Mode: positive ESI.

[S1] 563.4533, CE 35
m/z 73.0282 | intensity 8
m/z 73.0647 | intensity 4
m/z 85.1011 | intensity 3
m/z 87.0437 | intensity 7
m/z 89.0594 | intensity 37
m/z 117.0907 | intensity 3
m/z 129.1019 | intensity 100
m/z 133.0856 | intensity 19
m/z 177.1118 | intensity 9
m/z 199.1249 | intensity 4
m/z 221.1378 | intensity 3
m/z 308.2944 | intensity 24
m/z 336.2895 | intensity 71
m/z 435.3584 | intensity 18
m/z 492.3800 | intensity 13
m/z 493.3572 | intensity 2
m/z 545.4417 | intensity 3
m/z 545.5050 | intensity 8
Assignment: Composition C32H59N4O4+; not identified further. (p = 0.91). RT 3.0 min.
Fragment ions: 73.0282 C3H5O2+ | 73.0647 C4H9O+ | 87.0437 C4H7O2+ | 129.1019 C6H13N2O+ | 308.2944 C20H38NO+ | 336.2895 C21H38NO2+ | 435.3584 C26H47N2O3+ | 492.3800 C28H50N3O4+ (loss of C4H9N)

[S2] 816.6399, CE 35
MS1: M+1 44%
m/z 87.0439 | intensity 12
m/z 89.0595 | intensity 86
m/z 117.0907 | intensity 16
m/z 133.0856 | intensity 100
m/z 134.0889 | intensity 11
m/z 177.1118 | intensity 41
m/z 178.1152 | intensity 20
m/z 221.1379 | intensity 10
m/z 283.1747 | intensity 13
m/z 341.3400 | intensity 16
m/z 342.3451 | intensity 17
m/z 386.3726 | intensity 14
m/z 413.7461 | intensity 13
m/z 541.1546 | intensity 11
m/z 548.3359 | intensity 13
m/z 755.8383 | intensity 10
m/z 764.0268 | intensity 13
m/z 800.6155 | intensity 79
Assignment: C42H90NO13+; most likely C42H86O13 as [M+NH4]+. No structure assigned. Class: Organooxygen compounds. (p = 0.95). RT 3.6 min.
Fragment ions: 87.0439 C4H7O2+ | 89.0595 C4H9O2+ | 117.0907 C6H13O2+ | 177.1118 C8H17O4+ | 221.1379 C10H21O5+ | 283.1747 C12H27O7+ | 341.3400 C22H45O2+
Possible structures for C42H86O13 [M+NH4]+ (probability): CCCCCCCCCCCCCCCCCCOCCOCCOCCOCCOCCOCCOCCOCCOCCOCCOCCOCCO, p=0.50 | CCCCCCCCC(CCCCCCCC)COCCOCCOCCOCCOCCOCCOCCOCCOCCOCCOCCOCCO, p=0.03 | not listed, p=0.47

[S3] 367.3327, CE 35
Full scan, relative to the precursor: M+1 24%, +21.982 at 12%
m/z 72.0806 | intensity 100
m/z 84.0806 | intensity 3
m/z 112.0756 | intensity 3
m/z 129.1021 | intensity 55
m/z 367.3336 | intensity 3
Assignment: C22H43N2O2+; most likely C22H42N2O2 as [M+H]+. No structure assigned. (p = 0.73). RT 3.1 min.
Fragment ions: 72.0806 C4H10N+ | 129.1021 C6H13N2O+ | 367.3336 C22H43N2O2+ precursor
Possible structures for C22H42N2O2 [M+H]+ (probability): CCCCCCCCCCCCCCCC(=O)NCC(=O)N1CCCC1 (in silico), p=0.14 | not listed, p=0.86

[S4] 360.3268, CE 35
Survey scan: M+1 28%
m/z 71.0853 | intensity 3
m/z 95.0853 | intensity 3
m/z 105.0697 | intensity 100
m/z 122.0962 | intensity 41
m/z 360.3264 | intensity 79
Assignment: C24H42NO+; most likely C24H41NO as [M+H]+. No structure assigned. (p = 1.00). RT 3.7 min.
Fragment ions: 105.0697 C8H9+ | 122.0962 C8H12N+ | 360.3264 C24H42NO+ precursor
Possible structures for C24H41NO [M+H]+ (probability): C16 0 N-Acyl 2-phenylethylamine, CCCCCCCCCCCCCCCC(=O)NCCc1ccccc1, p=0.30 | not listed, p=0.70

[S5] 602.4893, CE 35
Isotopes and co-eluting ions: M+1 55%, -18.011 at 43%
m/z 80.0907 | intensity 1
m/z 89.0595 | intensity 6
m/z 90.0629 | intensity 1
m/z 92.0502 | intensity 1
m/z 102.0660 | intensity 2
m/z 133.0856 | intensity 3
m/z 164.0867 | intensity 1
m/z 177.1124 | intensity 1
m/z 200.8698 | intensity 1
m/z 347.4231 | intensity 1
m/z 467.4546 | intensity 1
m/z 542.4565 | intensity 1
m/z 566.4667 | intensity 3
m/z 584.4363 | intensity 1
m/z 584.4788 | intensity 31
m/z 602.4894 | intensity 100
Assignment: C36H64N3O4+; most likely C36H63N3O4 as [M+H]+. No structure assigned. (p = 0.90). RT 3.5 min.
Fragment ions: 102.0660 C3H8N3O+ | 566.4667 C36H60N3O2+ (loss of 2 H2O) | 584.4788 C36H62N3O3+ (loss of H2O) | 602.4894 C36H64N3O4+ precursor

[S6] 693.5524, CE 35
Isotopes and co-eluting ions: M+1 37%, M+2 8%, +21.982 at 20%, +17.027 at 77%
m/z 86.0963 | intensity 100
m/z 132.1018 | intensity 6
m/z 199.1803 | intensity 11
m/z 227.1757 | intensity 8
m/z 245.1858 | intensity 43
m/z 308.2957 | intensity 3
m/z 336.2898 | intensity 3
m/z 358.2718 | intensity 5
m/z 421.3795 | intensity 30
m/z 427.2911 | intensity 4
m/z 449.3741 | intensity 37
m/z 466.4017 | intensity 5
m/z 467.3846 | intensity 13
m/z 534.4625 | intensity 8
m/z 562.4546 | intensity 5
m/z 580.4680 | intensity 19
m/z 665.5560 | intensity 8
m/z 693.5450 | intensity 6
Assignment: C39H73N4O6+; most likely C39H72N4O6 as [M+H]+. No structure assigned. Class: Peptidomimetics. (p = 0.93). RT 4.2 min.
Fragment ions: 86.0963 C5H12N+ | 132.1018 C6H14NO2+ | 199.1803 C11H23N2O+ | 227.1757 C12H23N2O2+ | 245.1858 C12H25N2O3+ | 421.3795 C26H49N2O2+ | 449.3741 C27H49N2O3+ | 467.3846 C27H51N2O4+ | 534.4625 C32H60N3O3+ | 580.4680 C33H62N3O5+ | 665.5560 C38H73N4O5+ (loss of CO) | 693.5450 C39H73N4O6+ precursor

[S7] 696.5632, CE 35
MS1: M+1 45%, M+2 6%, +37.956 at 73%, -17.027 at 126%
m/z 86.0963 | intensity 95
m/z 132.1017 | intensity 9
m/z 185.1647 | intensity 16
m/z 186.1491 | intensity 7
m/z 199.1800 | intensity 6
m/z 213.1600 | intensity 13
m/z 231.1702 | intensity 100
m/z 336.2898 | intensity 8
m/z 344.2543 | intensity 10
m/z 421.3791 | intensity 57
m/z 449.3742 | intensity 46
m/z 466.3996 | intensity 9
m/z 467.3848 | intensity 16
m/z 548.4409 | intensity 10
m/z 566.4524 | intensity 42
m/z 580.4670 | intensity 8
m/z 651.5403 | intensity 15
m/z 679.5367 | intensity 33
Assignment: C38H74N5O6+; most likely C38H70N4O6 as [M+NH4]+. No structure assigned. (p = 0.91). RT 4.1 min.
Fragment ions: 86.0963 C5H12N+ | 132.1017 C6H14NO2+ | 185.1647 C10H21N2O+ | 186.1491 C10H20NO2+ | 199.1800 C11H23N2O+ | 213.1600 C11H21N2O2+ | 231.1702 C11H23N2O3+ | 336.2898 C21H38NO2+ | 344.2543 C17H34N3O4+ | 421.3791 C26H49N2O2+ | 449.3742 C27H49N2O3+ | 466.3996 C27H52N3O3+ | 467.3848 C27H51N2O4+ | 548.4409 C32H58N3O4+ | 566.4524 C32H60N3O5+ | 580.4670 C33H62N3O5+ | 651.5403 C37H71N4O5+ (loss of CH3NO) | 679.5367 C38H71N4O6+ (loss of NH3)

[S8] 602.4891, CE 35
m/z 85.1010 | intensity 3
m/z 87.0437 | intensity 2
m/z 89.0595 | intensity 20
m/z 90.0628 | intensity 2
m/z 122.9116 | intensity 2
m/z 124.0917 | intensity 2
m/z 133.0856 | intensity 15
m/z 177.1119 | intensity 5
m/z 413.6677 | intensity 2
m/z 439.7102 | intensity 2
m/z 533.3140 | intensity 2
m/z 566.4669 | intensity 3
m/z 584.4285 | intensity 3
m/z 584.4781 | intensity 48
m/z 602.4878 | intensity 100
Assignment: C36H64N3O4+; most likely C36H63N3O4 as [M+H]+. No structure assigned. (p = 0.91). RT 3.6 min.
Fragment ions: 85.1010 C6H13+ | 566.4669 C36H60N3O2+ (loss of 2 H2O) | 584.4781 C36H62N3O3+ (loss of H2O) | 602.4878 C36H64N3O4+ precursor

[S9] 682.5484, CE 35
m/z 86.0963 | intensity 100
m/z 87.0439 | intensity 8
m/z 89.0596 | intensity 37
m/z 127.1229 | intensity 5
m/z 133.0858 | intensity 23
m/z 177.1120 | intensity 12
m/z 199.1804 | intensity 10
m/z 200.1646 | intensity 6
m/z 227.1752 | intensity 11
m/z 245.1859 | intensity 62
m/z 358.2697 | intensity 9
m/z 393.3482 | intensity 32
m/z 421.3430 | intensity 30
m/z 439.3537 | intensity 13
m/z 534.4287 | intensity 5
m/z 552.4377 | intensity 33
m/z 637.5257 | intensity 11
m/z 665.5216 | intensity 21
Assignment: C37H72N5O6+; most likely C37H68N4O6 as [M+NH4]+. No structure assigned. (p = 0.92). RT 3.5 min.
Fragment ions: 86.0963 C5H12N+ | 87.0439 C4H7O2+ | 127.1229 C7H15N2+ | 199.1804 C11H23N2O+ | 200.1646 C11H22NO2+ | 227.1752 C12H23N2O2+ | 245.1859 C12H25N2O3+ | 358.2697 C18H36N3O4+ | 393.3482 C24H45N2O2+ | 421.3430 C25H45N2O3+ | 439.3537 C25H47N2O4+ | 637.5257 C36H69N4O5+ (loss of CH3NO) | 665.5216 C37H69N4O6+ (loss of NH3)

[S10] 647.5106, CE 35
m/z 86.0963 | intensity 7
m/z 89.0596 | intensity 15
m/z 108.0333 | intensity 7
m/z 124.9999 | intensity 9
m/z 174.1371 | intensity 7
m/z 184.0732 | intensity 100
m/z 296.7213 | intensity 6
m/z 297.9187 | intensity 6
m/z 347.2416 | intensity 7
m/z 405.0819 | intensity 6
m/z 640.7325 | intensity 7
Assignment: Fragments are those of a sphingomyelin. Mass fits SM 30:1;O2, C35H71N2O6P, as [M+H]+. RT 4.1 min.
Fragment ions: 86.0963 C5H12N+ | 124.9999 C2H6O4P+ | 184.0732 C5H15NO4P+

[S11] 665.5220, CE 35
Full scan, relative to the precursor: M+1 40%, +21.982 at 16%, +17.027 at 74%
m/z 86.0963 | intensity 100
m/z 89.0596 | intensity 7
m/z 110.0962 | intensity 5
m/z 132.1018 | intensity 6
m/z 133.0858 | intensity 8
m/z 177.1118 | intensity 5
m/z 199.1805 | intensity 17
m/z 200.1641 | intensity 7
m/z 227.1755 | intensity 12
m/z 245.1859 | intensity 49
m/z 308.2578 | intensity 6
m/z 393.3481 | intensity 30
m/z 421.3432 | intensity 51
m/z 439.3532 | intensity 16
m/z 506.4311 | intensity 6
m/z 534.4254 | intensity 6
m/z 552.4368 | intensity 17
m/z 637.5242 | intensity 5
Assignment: C37H69N4O6+; most likely C37H68N4O6 as [M+H]+. No structure assigned. (p = 0.93). RT 3.5 min.
Fragment ions: 86.0963 C5H12N+ | 110.0962 C7H12N+ | 132.1018 C6H14NO2+ | 199.1805 C11H23N2O+ | 200.1641 C11H22NO2+ | 227.1755 C12H23N2O2+ | 245.1859 C12H25N2O3+ | 308.2578 C19H34NO2+ | 393.3481 C24H45N2O2+ | 421.3432 C25H45N2O3+ | 439.3532 C25H47N2O4+ | 506.4311 C30H56N3O3+ | 534.4254 C31H56N3O4+ | 552.4368 C31H58N3O5+ | 637.5242 C36H69N4O5+ (loss of CO)

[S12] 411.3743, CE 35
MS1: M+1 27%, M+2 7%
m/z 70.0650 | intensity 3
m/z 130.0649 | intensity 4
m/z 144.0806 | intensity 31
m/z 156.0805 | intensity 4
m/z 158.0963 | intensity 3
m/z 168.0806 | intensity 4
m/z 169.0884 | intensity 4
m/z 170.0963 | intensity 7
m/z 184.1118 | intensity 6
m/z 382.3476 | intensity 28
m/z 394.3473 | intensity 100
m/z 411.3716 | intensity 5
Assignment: C28H47N2+; most likely C28H46N2 as [M+H]+. No structure assigned. (p = 0.94). RT 3.0 min.
Fragment ions: 144.0806 C10H10N+ | 170.0963 C12H12N+ | 184.1118 C13H14N+ | 382.3476 C27H44N+ (loss of CH3N) | 394.3473 C28H44N+ (loss of NH3) | 411.3716 C28H47N2+ precursor
Possible structures for C28H46N2 [M+H]+ (probability): 1-heptadecyl-2,3,4,9-tetrahydro-1H-pyrido[3,4-b]indole, CCCCCCCCCCCCCCCCCC1NCCc2c1[nH]c1ccccc21, p=0.45 | CCCCCCCCCCCCCCCCC1(C)NCCc2c1[nH]c1ccccc21 (in silico), p=0.03 | not listed, p=0.52

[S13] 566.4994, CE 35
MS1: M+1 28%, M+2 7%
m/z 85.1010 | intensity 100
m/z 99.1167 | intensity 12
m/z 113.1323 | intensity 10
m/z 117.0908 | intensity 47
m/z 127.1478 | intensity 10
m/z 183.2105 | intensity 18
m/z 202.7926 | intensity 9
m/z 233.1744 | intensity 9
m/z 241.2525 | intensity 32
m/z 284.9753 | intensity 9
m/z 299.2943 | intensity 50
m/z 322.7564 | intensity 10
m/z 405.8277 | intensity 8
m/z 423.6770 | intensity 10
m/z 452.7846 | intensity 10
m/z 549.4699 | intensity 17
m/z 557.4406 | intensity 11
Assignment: C31H68NO7+; most likely C31H64O7 as [M+NH4]+. No structure assigned. Class: Organooxygen compounds. (p = 0.92). RT 4.2 min.
Fragment ions: 85.1010 C6H13+ | 99.1167 C7H15+ | 113.1323 C8H17+ | 117.0908 C6H13O2+ | 127.1478 C9H19+ | 183.2105 C13H27+ | 233.1744 C12H25O4+ | 241.2525 C16H33O+ | 299.2943 C19H39O2+ | 549.4699 C31H65O7+ (loss of NH3)
Possible structures for C31H64O7 [M+NH4]+ (probability): CCCCCCCCCCCCCOCC(C)OCC(C)OCC(C)OCC(C)OCC(C)OCC(C)O (in silico), p=0.18 | not listed, p=0.82

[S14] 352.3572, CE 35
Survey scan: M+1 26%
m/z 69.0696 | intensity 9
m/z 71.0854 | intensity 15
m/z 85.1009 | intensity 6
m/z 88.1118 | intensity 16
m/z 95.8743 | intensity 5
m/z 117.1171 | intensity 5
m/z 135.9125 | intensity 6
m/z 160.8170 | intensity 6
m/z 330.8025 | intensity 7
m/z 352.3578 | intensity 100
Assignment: Composition C23H46NO+; not identified further. (p = 0.95). RT 4.1 min.
Fragment ions: 69.0696 C5H9+ | 71.0854 C5H11+ | 85.1009 C6H13+ | 88.1118 C5H14N+ | 352.3578 C23H46NO+ precursor
Possible structures for C23H45NO [M+H]+ (probability): amylamine-C18:1, CCCCCCCCC=CCCCCCCCC(=O)NCCCCC, p=0.13 | not listed, p=0.87

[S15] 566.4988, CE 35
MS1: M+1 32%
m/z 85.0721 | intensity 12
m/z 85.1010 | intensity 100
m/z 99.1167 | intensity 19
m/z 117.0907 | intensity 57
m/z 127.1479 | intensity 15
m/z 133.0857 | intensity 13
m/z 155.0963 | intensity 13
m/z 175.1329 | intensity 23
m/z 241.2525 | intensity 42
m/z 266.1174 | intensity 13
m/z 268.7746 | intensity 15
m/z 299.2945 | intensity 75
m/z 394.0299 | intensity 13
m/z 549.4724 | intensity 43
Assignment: C31H68NO7+; most likely C31H64O7 as [M+NH4]+. No structure assigned. Class: Organooxygen compounds. (p = 0.92). RT 4.1 min.
Fragment ions: 85.1010 C6H13+ | 99.1167 C7H15+ | 117.0907 C6H13O2+ | 127.1479 C9H19+ | 175.1329 C9H19O3+ | 241.2525 C16H33O+ | 299.2945 C19H39O2+ | 549.4724 C31H65O7+ (loss of NH3)
Possible structures for C31H64O7 [M+NH4]+ (probability): CCCCCCCCCCCCCOCC(C)OCC(C)OCC(C)OCC(C)OCC(C)OCC(C)O (in silico), p=0.18 | not listed, p=0.82

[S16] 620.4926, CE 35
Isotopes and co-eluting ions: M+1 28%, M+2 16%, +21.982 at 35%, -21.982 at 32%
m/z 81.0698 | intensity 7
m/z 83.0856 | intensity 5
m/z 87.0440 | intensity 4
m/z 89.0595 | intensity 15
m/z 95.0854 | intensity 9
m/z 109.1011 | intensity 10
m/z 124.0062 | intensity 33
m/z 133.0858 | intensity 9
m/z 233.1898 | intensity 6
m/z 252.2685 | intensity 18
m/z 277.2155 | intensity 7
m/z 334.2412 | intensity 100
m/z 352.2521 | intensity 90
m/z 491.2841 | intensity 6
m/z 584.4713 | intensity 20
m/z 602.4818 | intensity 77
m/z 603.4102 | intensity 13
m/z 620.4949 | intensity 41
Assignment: C34H70NO6S+; most likely C34H69NO6S as [M+H]+. No structure assigned. (p = 0.97). RT 4.2 min.
Fragment ions: 81.0698 C6H9+ | 83.0856 C6H11+ | 87.0440 C4H7O2+ | 95.0854 C7H11+ | 109.1011 C8H13+ | 124.0062 C2H6NO3S+ | 233.1898 C16H25O+ | 252.2685 C17H34N+ | 277.2155 C18H29O2+ | 334.2412 C17H36NO3S+ | 352.2521 C17H38NO4S+ | 584.4713 C34H66NO4S+ (loss of 2 H2O) | 602.4818 C34H68NO5S+ (loss of H2O) | 620.4949 C34H70NO6S+ precursor
Possible structures for C34H69NO6S [M+H]+ (probability): Sulfobacin A, CC(C)CCCCCCCCCCCC(O)CC(=O)NC(CS(=O)(=O)O)C(O)CCCCCCCCCCCC(C)C, p=0.30 | CCCCCCCCCCCCCCCC(O)C(=O)NC(CS(=O)(=O)O)C(O)CCCCCCCCCCCCCC, p=0.16 | not listed, p=0.54

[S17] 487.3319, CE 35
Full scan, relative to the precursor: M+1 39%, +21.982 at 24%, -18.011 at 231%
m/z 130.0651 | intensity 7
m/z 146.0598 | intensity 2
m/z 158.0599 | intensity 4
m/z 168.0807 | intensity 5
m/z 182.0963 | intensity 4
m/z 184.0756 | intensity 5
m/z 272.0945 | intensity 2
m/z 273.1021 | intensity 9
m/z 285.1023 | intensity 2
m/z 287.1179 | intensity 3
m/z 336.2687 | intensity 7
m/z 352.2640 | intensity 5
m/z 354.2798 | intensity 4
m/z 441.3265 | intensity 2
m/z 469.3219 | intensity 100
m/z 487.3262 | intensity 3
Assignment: Ion C32H43N2O2+; neutral C32H42N2O2, RDBE 13; structure open. RT 3.2 min.
Fragment ions: 130.0651 C9H8N+ | 168.0807 C12H10N+ | 182.0963 C13H12N+ | 184.0756 C12H10NO+ | 273.1021 C18H13N2O+ | 336.2687 C24H34N+ | 352.2640 C24H34NO+ | 469.3219 C32H41N2O+ (loss of H2O) | 487.3262 C32H43N2O2+ precursor

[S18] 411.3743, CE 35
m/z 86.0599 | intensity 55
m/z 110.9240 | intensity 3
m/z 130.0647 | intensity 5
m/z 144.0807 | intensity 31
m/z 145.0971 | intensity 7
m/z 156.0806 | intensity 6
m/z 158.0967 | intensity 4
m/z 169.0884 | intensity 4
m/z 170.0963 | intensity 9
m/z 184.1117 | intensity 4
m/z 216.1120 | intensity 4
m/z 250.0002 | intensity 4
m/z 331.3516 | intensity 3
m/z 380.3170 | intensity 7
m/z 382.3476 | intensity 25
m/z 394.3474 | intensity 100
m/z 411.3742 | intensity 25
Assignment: C28H47N2+; most likely C28H46N2 as [M+H]+. No structure assigned. (p = 0.91). RT 3.1 min.
Fragment ions: 130.0647 C9H8N+ | 144.0807 C10H10N+ | 156.0806 C11H10N+ | 170.0963 C12H12N+ | 184.1117 C13H14N+ | 382.3476 C27H44N+ (loss of CH3N) | 394.3474 C28H44N+ (loss of NH3) | 411.3742 C28H47N2+ precursor
Possible structures for C28H46N2 [M+H]+ (probability): 1-heptadecyl-2,3,4,9-tetrahydro-1H-pyrido[3,4-b]indole, CCCCCCCCCCCCCCCCCC1NCCc2c1[nH]c1ccccc21, p=0.45 | CCCCCCCCCCCCCCCCC1(C)NCCc2c1[nH]c1ccccc21 (in silico), p=0.03 | not listed, p=0.52

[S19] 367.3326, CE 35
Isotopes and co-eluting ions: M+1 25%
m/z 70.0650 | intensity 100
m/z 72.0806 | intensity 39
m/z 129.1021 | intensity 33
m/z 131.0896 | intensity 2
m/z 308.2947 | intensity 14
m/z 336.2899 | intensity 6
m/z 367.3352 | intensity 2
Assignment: Composition C22H43N2O2+; not identified further. (p = 0.95). RT 3.0 min.
Fragment ions: 70.0650 C4H8N+ | 72.0806 C4H10N+ | 129.1021 C6H13N2O+ | 308.2947 C20H38NO+ (loss of C2H5NO) | 336.2899 C21H38NO2+ (loss of CH5N) | 367.3352 C22H43N2O2+ precursor

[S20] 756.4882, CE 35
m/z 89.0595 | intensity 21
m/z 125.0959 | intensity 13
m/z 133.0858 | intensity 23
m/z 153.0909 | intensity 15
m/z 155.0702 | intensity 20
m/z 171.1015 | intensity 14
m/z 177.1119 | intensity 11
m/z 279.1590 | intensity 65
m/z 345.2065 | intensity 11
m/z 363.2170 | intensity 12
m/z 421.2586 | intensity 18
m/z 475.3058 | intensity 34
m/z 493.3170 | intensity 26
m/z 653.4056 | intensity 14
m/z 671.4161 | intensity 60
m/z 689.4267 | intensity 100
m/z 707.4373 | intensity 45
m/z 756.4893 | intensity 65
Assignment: C40H70NO12+; most likely C40H66O12 as [M+NH4]+. No structure assigned. (p = 0.98). RT 3.1 min.
Fragment ions: 89.0595 C4H9O2+ | 125.0959 C8H13O+ | 153.0909 C9H13O2+ | 155.0702 C8H11O3+ | 171.1015 C9H15O3+ | 177.1119 C8H17O4+ | 279.1590 C16H23O4+ | 345.2065 C21H29O4+ | 363.2170 C21H31O5+ | 421.2586 C24H37O6+ | 475.3058 C28H43O6+ | 493.3170 C28H45O7+ | 653.4056 C39H57O8+ | 671.4161 C39H59O9+ (loss of CH11NO3) | 689.4267 C39H61O10+ (loss of CH9NO2) | 707.4373 C39H63O11+ (loss of CH7NO) | 756.4893 C40H70NO12+ precursor

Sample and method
Source: Homo sapiens
Acquired on: Obitrap ID-X Tribrid
Decomposition stage: Skeletonised
Clinical group: deceased body donor
Method: reversed-phase C18, positive ESI, lipidomics
Material: tibial bone
Time: 834 days post-mortem
Project: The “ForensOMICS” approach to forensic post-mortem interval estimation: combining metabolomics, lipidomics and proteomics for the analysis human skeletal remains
